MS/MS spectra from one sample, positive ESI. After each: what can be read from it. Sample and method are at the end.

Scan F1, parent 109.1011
67.0546 | 100 [C5H7+ loss of C3H6]
109.1012 | 60 [C8H13+ (precursor)]
87.0041 | 27
81.0700 | 24 [C6H9+ loss of C2H4]
79.0544 | 6 [C6H7+ loss of C2H6]
55.0547 | 6 [C4H7+ loss of C4H6]
107.0856 | 5
72.9374 | 4
96.0093 | 4
69.0701 | 4
65.0390 | 3
90.9478 | 3
86.0064 | 1
77.9985 | 1
53.0391 | 1
Result: Composition C8H13+; not identified further. Eluted at 380 s.

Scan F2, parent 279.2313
81.0700 | 100 [C6H9+]
95.0855 | 82 [C7H11+]
67.0546 | 63 [C5H7+]
279.2312 | 44 [C18H31O2+ (precursor)]
109.1013 | 37 [C8H13+]
123.1168 | 23 [C9H15+]
93.0701 | 16 [C7H9+]
137.1329 | 15 [C10H17+]
121.1010 | 14 [C9H13+]
149.1324 | 14 [C11H17+]
107.0855 | 13 [C8H11+]
135.1166 | 12 [C10H15+]
173.1331 | 11
69.0702 | 9 [C5H9+]
159.1171 | 7
131.0854 | 7 [C10H11+]
133.1013 | 6 [C10H13+]
83.0857 | 6 [C6H11+]
Result: Composition C18H31O2+; not identified further. Eluted at 383 s.

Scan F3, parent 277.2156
277.2158 | 100 [C18H29O2+ (precursor)]
93.0699 | 42 [C7H9+]
81.0700 | 31 [C6H9+]
107.0855 | 27 [C8H11+]
121.1011 | 25 [C9H13+]
95.0856 | 23 [C7H11+]
79.0544 | 21 [C6H7+]
135.1168 | 21 [C10H15+]
149.1324 | 19 [C11H17+]
67.0546 | 16 [C5H7+]
259.2046 | 15 [C18H27O+ loss of H2O]
133.1013 | 13 [C10H13+]
147.1170 | 13 [C11H15+]
119.0856 | 12 [C9H11+]
109.1011 | 12 [C8H13+]
161.1324 | 11 [C12H17+]
69.0702 | 11 [C5H9+]
105.0697 | 11 [C8H9+]
Result: Composition C18H29O2+; not identified further. Eluted at 383 s.

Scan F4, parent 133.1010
133.1011 | 100 [C10H13+ (precursor)]
105.0698 | 90 [C8H9+ loss of C2H4]
91.0543 | 52 [C7H7+ loss of C3H6]
131.0856 | 6
92.9003 | 3
92.0576 | 2
79.0542 | 2
115.0540 | 2
119.8886 | 2
61.9783 | 1
Result: Composition C10H13+; not identified further. Eluted at 387 s.

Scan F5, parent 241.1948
241.1951 | 100 [C18H25+ (precursor)]
185.1324 | 28 [C14H17+ loss of C4H8]
173.1325 | 22 [C13H17+ loss of C5H8]
199.1479 | 20 [C15H19+ loss of C3H6]
171.1165 | 16 [C13H15+ loss of C5H10]
157.1018 | 15 [C12H13+ loss of C6H12]
129.0699 | 14 [C10H9+]
143.0854 | 12 [C11H11+ loss of C7H14]
131.0853 | 12 [C10H11+]
117.0698 | 9 [C9H9+]
159.1169 | 8 [C12H15+ loss of C6H10]
147.1166 | 4 [C11H15+ loss of C7H10]
145.1008 | 4 [C11H13+ loss of C7H12]
161.1322 | 4 [C12H17+ loss of C6H8]
69.0702 | 3 [C5H9+]
81.0702 | 3 [C6H9+]
133.1010 | 3 [C10H13+]
222.0978 | 2
Result: Composition C18H25+; not identified further. Eluted at 390 s.

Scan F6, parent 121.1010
93.0699 | 100 [C7H9+ loss of C2H4]
121.1012 | 85 [C9H13+ (precursor)]
79.0544 | 62 [C6H7+ loss of C3H6]
105.0700 | 17 [C8H9+ loss of CH4]
67.0545 | 16 [C5H7+ loss of C4H6]
91.0542 | 14 [C7H7+ loss of C2H6]
70.9420 | 9
55.0547 | 5 [C4H7+ loss of C5H6]
62.9294 | 4
119.0858 | 3
94.0735 | 3
53.0392 | 3
88.9525 | 2
64.9657 | 2
Result: Composition C9H13+; not identified further. Possibly formed in the source. Eluted at 392 s.

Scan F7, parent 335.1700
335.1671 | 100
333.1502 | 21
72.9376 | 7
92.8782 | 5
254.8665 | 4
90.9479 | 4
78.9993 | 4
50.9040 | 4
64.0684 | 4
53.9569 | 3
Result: Unknown. Eluted at 400 s.

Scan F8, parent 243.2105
243.2108 | 100 [C18H27+ (precursor)]
173.1325 | 15 [C13H17+ loss of C5H10]
131.0855 | 12 [C10H11+]
159.1170 | 11 [C12H15+ loss of C6H12]
161.1324 | 10 [C12H17+ loss of C6H10]
119.0849 | 10 [C9H11+]
145.1014 | 10 [C11H13+ loss of C7H14]
187.1475 | 8 [C14H19+ loss of C4H8]
147.1172 | 8 [C11H15+ loss of C7H12]
81.0702 | 7 [C6H9+]
121.1010 | 7 [C9H13+]
68.0587 | 6
60.9748 | 6
62.0631 | 6
Result: Composition C18H27+; not identified further. Eluted at 406 s.
Structure candidates for C18H26 [M+H]+, most likely first: octadeca-8,10-dien-6,12-diyne, CCCCCC#CC=CC=CC#CCCCCC 0.10; other 0.90

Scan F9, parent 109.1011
67.0546 | 100 [C5H7+ loss of C3H6]
87.0041 | 63
109.1012 | 59 [C8H13+ (precursor)]
81.0700 | 19 [C6H9+ loss of C2H4]
96.0094 | 10
55.0548 | 8 [C4H7+ loss of C4H6]
86.0065 | 7
72.9375 | 6
79.0544 | 3
90.9479 | 3
77.9989 | 3
107.0855 | 3
69.0701 | 2
65.0389 | 2
69.0451 | 2
53.0026 | 1
93.0445 | 1
63.0798 | 1
Result: Composition C8H13+; not identified further. Eluted at 411 s.

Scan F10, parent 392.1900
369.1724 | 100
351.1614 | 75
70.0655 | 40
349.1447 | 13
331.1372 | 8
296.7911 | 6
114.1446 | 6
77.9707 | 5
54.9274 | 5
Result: Unassigned. Eluted at 411 s.

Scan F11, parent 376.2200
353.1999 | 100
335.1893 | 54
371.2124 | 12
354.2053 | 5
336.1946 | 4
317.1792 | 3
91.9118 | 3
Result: No annotation. Eluted at 412 s.

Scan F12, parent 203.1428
203.1430 | 100 [C14H19O+ (precursor)]
147.1167 | 90 [C11H15+ loss of C3H4O]
133.1010 | 77 [C10H13+ loss of C4H6O]
105.0698 | 74 [C8H9+ loss of C6H10O]
185.1323 | 57 [C14H17+ loss of H2O]
119.0856 | 56 [C9H11+ loss of C5H8O]
95.0856 | 55 [C7H11+]
111.9684 | 50
159.1164 | 47 [C12H15+ loss of C2H4O]
109.1013 | 29 [C8H13+ loss of C6H6O]
175.1483 | 28 [C13H19+ loss of CO]
107.0857 | 28 [C8H11+ loss of C6H8O]
161.1323 | 26 [C12H17+ loss of C2H2O]
81.0701 | 26 [C6H9+]
143.0855 | 24 [C11H11+ loss of C3H8O]
157.1016 | 21 [C12H13+ loss of C2H6O]
93.0699 | 15 [C7H9+]
161.0966 | 14 [C11H13O+ loss of C3H6]
Result: Composition C14H19O+; not identified further. Eluted at 412 s.

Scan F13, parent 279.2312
279.2316 | 100 [C18H31O2+ (precursor)]
81.0700 | 90 [C6H9+]
95.0855 | 79 [C7H11+]
67.0546 | 65 [C5H7+]
109.1012 | 47 [C8H13+]
69.0702 | 45 [C5H9+]
93.0699 | 43 [C7H9+]
153.1274 | 43 [C10H17O+]
107.0855 | 36 [C8H11+]
135.1167 | 33 [C10H15+]
121.1011 | 32 [C9H13+]
261.2212 | 29 [C18H29O+ loss of H2O]
123.1168 | 22 [C9H15+]
83.0856 | 22 [C6H11+]
79.0544 | 19 [C6H7+]
137.1323 | 16 [C10H17+]
55.0183 | 15 [C3H3O+]
71.0859 | 14 [C5H11+]
Result: Composition C18H31O2+; not identified further. Class: Fatty Acyls. Possibly formed in the source. Eluted at 414 s.

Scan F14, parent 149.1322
149.1325 | 100 [C11H17+ (precursor)]
93.0699 | 67 [C7H9+ loss of C4H8]
107.0855 | 52 [C8H11+ loss of C3H6]
81.0700 | 39 [C6H9+ loss of C5H8]
121.1010 | 23 [C9H13+ loss of C2H4]
79.0544 | 21 [C6H7+ loss of C5H10]
67.0545 | 18 [C5H7+ loss of C6H10]
121.0282 | 11
69.0702 | 8 [C5H9+ loss of C6H8]
91.0543 | 6 [C7H7+ loss of C4H10]
95.0854 | 5 [C7H11+ loss of C4H6]
55.0547 | 4 [C4H7+ loss of C7H10]
83.0857 | 2
105.0335 | 2
105.0700 | 2
108.0889 | 2
131.0852 | 2
65.0390 | 1
Result: Composition C11H17+; not identified further. Eluted at 418 s.

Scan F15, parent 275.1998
275.2003 | 100 [C18H27O2+ (precursor)]
105.0698 | 16 [C8H9+]
133.1009 | 12 [C10H13+]
147.1167 | 12 [C11H15+]
177.1276 | 11 [C12H17O+ loss of C6H10O]
121.0645 | 10 [C8H9O+]
257.1891 | 10 [C18H25O+ loss of H2O]
91.0540 | 6 [C7H7+]
131.0860 | 6 [C10H11+]
163.1121 | 5 [C11H15O+]
93.0700 | 4 [C7H9+]
135.1165 | 4 [C10H15+]
81.0702 | 4 [C6H9+]
119.0853 | 4 [C9H11+]
95.0856 | 4 [C7H11+]
107.0856 | 4 [C8H11+]
159.1167 | 3 [C12H15+]
229.1941 | 3 [C17H25+ loss of CH2O2]
Result: Composition C18H27O2+; not identified further. Class: Fatty Acyls. Eluted at 419 s.

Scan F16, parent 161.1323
161.1326 | 100 [C12H17+ (precursor)]
119.0855 | 77 [C9H11+ loss of C3H6]
105.0699 | 51 [C8H9+ loss of C4H8]
133.1011 | 23 [C10H13+ loss of C2H4]
91.0543 | 7 [C7H7+ loss of C5H10]
69.0702 | 5 [C5H9+ loss of C7H8]
81.0701 | 5 [C6H9+ loss of C6H8]
93.0699 | 3 [C7H9+ loss of C5H8]
159.1166 | 2
55.0547 | 2
120.0887 | 2
67.0545 | 1
145.1007 | 1
106.0732 | 1
107.0852 | 1
111.9683 | 1
131.0857 | 1
79.0546 | 1
Result: Composition C12H17+; not identified further. Eluted at 424 s.

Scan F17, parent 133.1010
133.1011 | 100 [C10H13+ (precursor)]
105.0699 | 42 [C8H9+ loss of C2H4]
91.0542 | 13 [C7H7+ loss of C3H6]
131.0857 | 8
92.9002 | 2
93.0698 | 2 [C7H9+ loss of C3H4]
118.0780 | 1
115.0546 | 1
92.0578 | 1
117.0702 | 1
55.0547 | 1
116.0621 | 1
123.9646 | 1
79.0913 | 1
64.9276 | 1
Result: Composition C10H13+; not identified further. Eluted at 425 s.

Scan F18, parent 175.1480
175.1482 | 100 [C13H19+ (precursor)]
119.0857 | 50 [C9H11+ loss of C4H8]
133.1009 | 37 [C10H13+ loss of C3H6]
151.9385 | 33
105.0698 | 21 [C8H9+ loss of C5H10]
147.1168 | 10 [C11H15+ loss of C2H4]
81.0702 | 7 [C6H9+ loss of C7H10]
133.9280 | 7
158.0712 | 6
107.0856 | 6 [C8H11+ loss of C5H8]
111.1104 | 5
81.9573 | 4
Result: Composition C13H19+; not identified further. Eluted at 428 s.

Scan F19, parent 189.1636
189.1637 | 100 [C14H21+ (precursor)]
133.1010 | 38 [C10H13+ loss of C4H8]
105.0700 | 23 [C8H9+ loss of C6H12]
147.1166 | 21 [C11H15+ loss of C3H6]
95.0854 | 20 [C7H11+ loss of C7H10]
148.0868 | 10
107.0854 | 10 [C8H11+ loss of C6H10]
119.0855 | 10 [C9H11+ loss of C5H10]
161.1328 | 6 [C12H17+ loss of C2H4]
81.0699 | 6 [C6H9+]
91.0541 | 6 [C7H7+ loss of C7H14]
54.9808 | 4
55.0545 | 4 [C4H7+]
Result: Composition C14H21+; not identified further. Eluted at 433 s.

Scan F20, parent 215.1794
215.1794 | 100 [C16H23+ (precursor)]
159.1168 | 40 [C12H15+ loss of C4H8]
145.1013 | 26 [C11H13+ loss of C5H10]
173.1327 | 21 [C13H17+ loss of C3H6]
131.0854 | 14 [C10H11+ loss of C6H12]
107.0857 | 9 [C8H11+]
95.0856 | 5 [C7H11+]
119.0852 | 5 [C9H11+ loss of C7H12]
133.1012 | 5 [C10H13+ loss of C6H10]
105.0699 | 5 [C8H9+]
121.1008 | 5 [C9H13+ loss of C7H10]
151.9386 | 4
187.1483 | 4 [C14H19+ loss of C2H4]
79.0541 | 3 [C6H7+]
109.1010 | 3 [C8H13+]
171.1165 | 3 [C13H15+ loss of C3H8]
147.1164 | 3 [C11H15+ loss of C5H8]
93.0699 | 3 [C7H9+]
Result: Composition C16H23+; not identified further. Eluted at 435 s.

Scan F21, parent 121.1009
93.0699 | 100 [C7H9+ loss of C2H4]
121.1011 | 91 [C9H13+ (precursor)]
79.0544 | 43 [C6H7+ loss of C3H6]
105.0700 | 31 [C8H9+ loss of CH4]
67.0546 | 13 [C5H7+ loss of C4H6]
91.0542 | 12 [C7H7+ loss of C2H6]
119.0859 | 4
70.9421 | 4
103.0541 | 4
71.9407 | 3
62.9294 | 3
88.9523 | 3
Result: Composition C9H13+; not identified further. Eluted at 436 s.

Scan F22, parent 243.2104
243.2102 | 100 [C18H27+ (precursor)]
159.1165 | 26 [C12H15+ loss of C6H12]
173.1326 | 15 [C13H17+ loss of C5H10]
131.0858 | 13 [C10H11+]
91.9103 | 8
145.1018 | 7 [C11H13+ loss of C7H14]
118.0967 | 7
71.0185 | 6
Result: Composition C18H27+; not identified further. Eluted at 439 s.
Structure candidates for C18H26 [M+H]+, most likely first: octadeca-8,10-dien-6,12-diyne, CCCCCC#CC=CC=CC#CCCCCC 0.10; other 0.90

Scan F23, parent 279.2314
81.0700 | 100 [C6H9+]
95.0855 | 93 [C7H11+]
67.0546 | 63 [C5H7+]
279.2314 | 47 [C18H31O2+ (precursor)]
109.1013 | 42 [C8H13+]
123.1169 | 22 [C9H15+]
135.1170 | 9 [C10H15+]
80.9480 | 9
121.1006 | 9 [C9H13+]
261.2217 | 8 [C18H29O+ loss of H2O]
69.0702 | 7 [C5H9+]
137.1324 | 7 [C10H17+]
173.1323 | 6
55.0546 | 6 [C4H7+]
147.1170 | 6 [C11H15+]
93.0702 | 6 [C7H9+]
83.0858 | 6 [C6H11+]
151.1486 | 5 [C11H19+]
Result: Composition C18H31O2+; not identified further. Eluted at 446 s.

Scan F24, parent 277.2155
277.2157 | 100 [C18H29O2+ (precursor)]
135.1167 | 66 [C10H15+]
93.0698 | 59 [C7H9+]
121.1011 | 45 [C9H13+]
107.0855 | 45 [C8H11+]
81.0700 | 34 [C6H9+]
79.0544 | 30 [C6H7+]
95.0854 | 27 [C7H11+]
149.1324 | 24 [C11H17+]
67.0545 | 18 [C5H7+]
71.0858 | 17 [C5H11+]
179.1429 | 17 [C12H19O+ loss of C6H10O]
105.0698 | 11 [C8H9+]
99.0804 | 11 [C6H11O+]
119.0856 | 10 [C9H11+]
91.0542 | 9 [C7H7+]
147.1167 | 9 [C11H15+]
151.1117 | 9 [C10H15O+]
Result: Composition C18H29O2+; not identified further. Eluted at 450 s.

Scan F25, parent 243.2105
243.2107 | 100 [C18H27+ (precursor)]
159.1167 | 24 [C12H15+ loss of C6H12]
131.0855 | 22 [C10H11+]
173.1325 | 22 [C13H17+ loss of C5H10]
145.1010 | 18 [C11H13+ loss of C7H14]
147.1168 | 16 [C11H15+ loss of C7H12]
117.0699 | 8 [C9H9+]
161.1331 | 8 [C12H17+ loss of C6H10]
187.1485 | 7 [C14H19+ loss of C4H8]
105.0703 | 6 [C8H9+]
133.1010 | 5 [C10H13+]
119.0860 | 4 [C9H11+]
105.8855 | 4
241.2022 | 4
91.0543 | 4 [C7H7+]
201.1638 | 4 [C15H21+ loss of C3H6]
67.0549 | 4 [C5H7+]
128.0117 | 4
Result: Composition C18H27+; not identified further. Eluted at 473 s.

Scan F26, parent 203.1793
203.1796 | 100 [C15H23+ (precursor)]
95.0855 | 47 [C7H11+]
133.1011 | 36 [C10H13+ loss of C5H10]
147.1169 | 31 [C11H15+ loss of C4H8]
109.1012 | 29 [C8H13+ loss of C7H10]
119.0856 | 25 [C9H11+ loss of C6H12]
161.1323 | 20 [C12H17+ loss of C3H6]
107.0854 | 16 [C8H11+ loss of C7H12]
105.0697 | 15 [C8H9+ loss of C7H14]
175.1479 | 14 [C13H19+ loss of C2H4]
121.1010 | 12 [C9H13+ loss of C6H10]
81.0702 | 9 [C6H9+]
111.9687 | 4
91.0541 | 3 [C7H7+]
97.1012 | 3 [C7H13+]
93.0699 | 3 [C7H9+]
69.0701 | 3 [C5H9+]
55.0547 | 3 [C4H7+]
Result: Composition C15H23+; not identified further. Eluted at 475 s.

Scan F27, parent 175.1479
175.1481 | 100 [C13H19+ (precursor)]
119.0855 | 44 [C9H11+ loss of C4H8]
133.1011 | 37 [C10H13+ loss of C3H6]
105.0699 | 18 [C8H9+ loss of C5H10]
151.9390 | 16
147.1170 | 11 [C11H15+ loss of C2H4]
81.0700 | 8 [C6H9+ loss of C7H10]
95.0853 | 6 [C7H11+ loss of C6H8]
107.0857 | 5 [C8H11+ loss of C5H8]
133.9297 | 5
69.0701 | 2 [C5H9+]
92.8998 | 2
91.0542 | 2 [C7H7+ loss of C6H12]
93.0700 | 2
131.0857 | 1
134.0708 | 1
135.1259 | 1
85.0678 | 1
Result: Composition C13H19+; not identified further. Eluted at 475 s.

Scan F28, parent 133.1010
133.1013 | 100 [C10H13+ (precursor)]
105.0699 | 41 [C8H9+ loss of C2H4]
91.0542 | 22 [C7H7+ loss of C3H6]
92.9042 | 6
89.0023 | 4
64.9276 | 4
123.9645 | 3
118.9668 | 3
91.9035 | 2
79.0544 | 2 [C6H7+ loss of C4H6]
124.1071 | 2
55.0548 | 2 [C4H7+ loss of C6H6]
Result: Composition C10H13+; not identified further. Eluted at 477 s.

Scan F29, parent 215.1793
215.1795 | 100 [C16H23+ (precursor)]
159.1168 | 29 [C12H15+ loss of C4H8]
131.0853 | 29 [C10H11+ loss of C6H12]
173.1322 | 21 [C13H17+ loss of C3H6]
145.1007 | 17 [C11H13+ loss of C5H10]
151.9398 | 17
107.0855 | 8 [C8H11+]
121.1010 | 8 [C9H13+ loss of C7H10]
133.1009 | 7 [C10H13+ loss of C6H10]
95.0856 | 4 [C7H11+]
133.9293 | 4
105.0696 | 4 [C8H9+]
119.0854 | 4 [C9H11+ loss of C7H12]
109.1015 | 3 [C8H13+]
57.0703 | 3 [C4H9+]
79.0545 | 3 [C6H7+]
81.0703 | 3 [C6H9+]
93.0699 | 3 [C7H9+]
Result: Composition C16H23+; not identified further. Eluted at 483 s.

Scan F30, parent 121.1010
93.0699 | 100 [C7H9+ loss of C2H4]
121.1012 | 89 [C9H13+ (precursor)]
105.0699 | 54 [C8H9+ loss of CH4]
79.0542 | 43 [C6H7+ loss of C3H6]
91.0542 | 22 [C7H7+ loss of C2H6]
62.9295 | 16
71.9407 | 9
103.0544 | 8
119.0854 | 8
88.9523 | 8
53.0391 | 6 [C4H5+ loss of C5H8]
70.9423 | 5
55.0549 | 4 [C4H7+ loss of C5H6]
Result: Composition C9H13+; not identified further. Eluted at 483 s.

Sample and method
Sample origin: Mus musculus
Mass spectrometer: Q Exactive
Method: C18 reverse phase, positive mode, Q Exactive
Time: day 62
Setting: chronic disruption of rhythms
Social defeat: SHC
Material: feces
Strain: C57BL/6N
Treatment: vehicle (borate-buffered saline)
Latitude and longitude as deposited: 40.10 N, 107.25 W
Title: ONR Primary - Stool
Tags: GNPS, stool, sleep, metabolomics
MassIVE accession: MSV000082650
